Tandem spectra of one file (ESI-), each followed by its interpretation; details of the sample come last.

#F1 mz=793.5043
112.9850=34
253.2187=31 "C16H29O2-"
281.2493=100 "C18H33O2-"
301.2189=70 "C20H29O2-"
527.6929=27
550.5249=24
793.5010=77 "precursor"
Annotation: Composition C44H74O10P-; not identified further. Class: Glycerophospholipids. (p = 0.99). Retention 7.2 min. Energy setting: 25.

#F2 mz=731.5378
78.9581=8
89.0578=3
109.9709=4
168.0430=19 "C4H11NO4P-"
168.2081=4
239.2027=4 "C15H27O2-"
253.2177=20 "C16H29O2-"
266.7654=3
267.2345=22 "C17H31O2-"
600.1192=3
671.5170=100 "C37H72N2O6P-"
Annotation: SM 33:2;O2, C38H75N2O6P, [M+HCOO]-; sphingomyelin by its class-specific fragments. Retention 7.3 min. Energy setting: 25.

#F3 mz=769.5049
112.9852=35
136.0295=22
233.8429=27
277.2190=100 "C18H29O2-"
279.2333=52 "C18H31O2-"
281.2503=73 "C18H33O2-"
355.0978=29
769.5143=50
Annotation: C42H74O10P-; most likely C42H75O10P as [M-H]-. No structure assigned. Class: Glycerophospholipids. (p = 0.94). Retention 7.2 min. Energy setting: 25.

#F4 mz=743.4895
102.9018=9
112.9840=11
253.2186=88 "C16H29O2-"
255.2333=13 "C16H31O2-"
277.2166=11
279.2344=100 "C18H31O2-"
281.2467=13
683.5159=33
743.4955=47 "precursor"
Annotation: Tentative composition C40H72O10P-. Retention 7.1 min. Energy setting: 25.

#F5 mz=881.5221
78.9579=12
144.0718=11
241.0126=45 "C6H10O8P-"
279.2341=45 "C18H31O2-"
303.2346=31 "C20H31O2-"
307.8701=12
340.0731=11 "C15H17O7P-•"
415.2292=27 "C28H31O3-"
525.5507=10
577.2824=12
803.1783=11
881.5200=100 "precursor"
Annotation: phosphatidylinositol; PI 18:2_20:4; C47H79O13P; [M-H]-. Retention 7.3 min. Energy setting: 25.

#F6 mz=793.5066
168.8578=15
253.2176=31 "C16H29O2-"
255.2341=100 "C16H31O2-"
281.2493=42 "C18H33O2-"
283.2435=22 "C21H31-"
301.2195=41
303.2323=19
327.2344=62 "C22H31O2-"
329.2495=23 "C22H33O2-"
733.5408=20
793.5074=67 "precursor"
Annotation: Composition C44H74O10P-; not identified further. Class: Glycerophospholipids. (p = 1.00). Retention 7.3 min. Energy setting: 25.

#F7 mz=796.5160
159.9515=20
216.0722=27
227.2022=66 "C14H27O2-"
255.2353=21
257.2282=20 "C19H29-"
301.2183=100 "C20H29O2-"
691.8713=18
736.4993=46
Annotation: C43H75NO10P-; most likely C42H74NO8P as [M+HCOO]-. No structure assigned. Class: Glycerophospholipids. (p = 0.97). Retention 7.2 min. Energy setting: 25.

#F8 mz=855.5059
78.9576=11
112.9848=14
124.9009=13
144.0422=11
152.9959=19 "C3H6O5P-"
169.9560=10
241.0126=46 "C6H10O8P-"
253.2189=18 "C16H29O2-"
277.2165=11
301.2183=15 "C20H29O2-"
303.2344=27 "C20H31O2-"
429.4404=12
434.3860=12
571.1889=13
689.1942=15
855.5057=100 "precursor"
Annotation: [M-H]- of PI 16:1_20:4, C45H77O13P (rule-based lipid annotation). Retention 7.3 min. Energy setting: 25.

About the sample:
Sample origin: Homo sapiens
Mass spectrometer: ABI Sciex 6600 TripleTOF
Preparation in this study: Cells washed with PBS, extracted with cold methanol/acetonitrile (1:1), dried, redissolved in acetonitrile/water; HILIC (BEH Amide) with ammonium acetate/hydroxide and acetonitrile gradient; AB Sciex 6600 TripleTOF, positive and negative modes.
Study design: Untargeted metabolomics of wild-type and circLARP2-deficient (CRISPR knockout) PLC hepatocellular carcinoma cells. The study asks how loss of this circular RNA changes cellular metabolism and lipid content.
Genotype: circLARP2 knockout
Strain: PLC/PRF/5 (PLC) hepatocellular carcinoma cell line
Material: Cultured cells
This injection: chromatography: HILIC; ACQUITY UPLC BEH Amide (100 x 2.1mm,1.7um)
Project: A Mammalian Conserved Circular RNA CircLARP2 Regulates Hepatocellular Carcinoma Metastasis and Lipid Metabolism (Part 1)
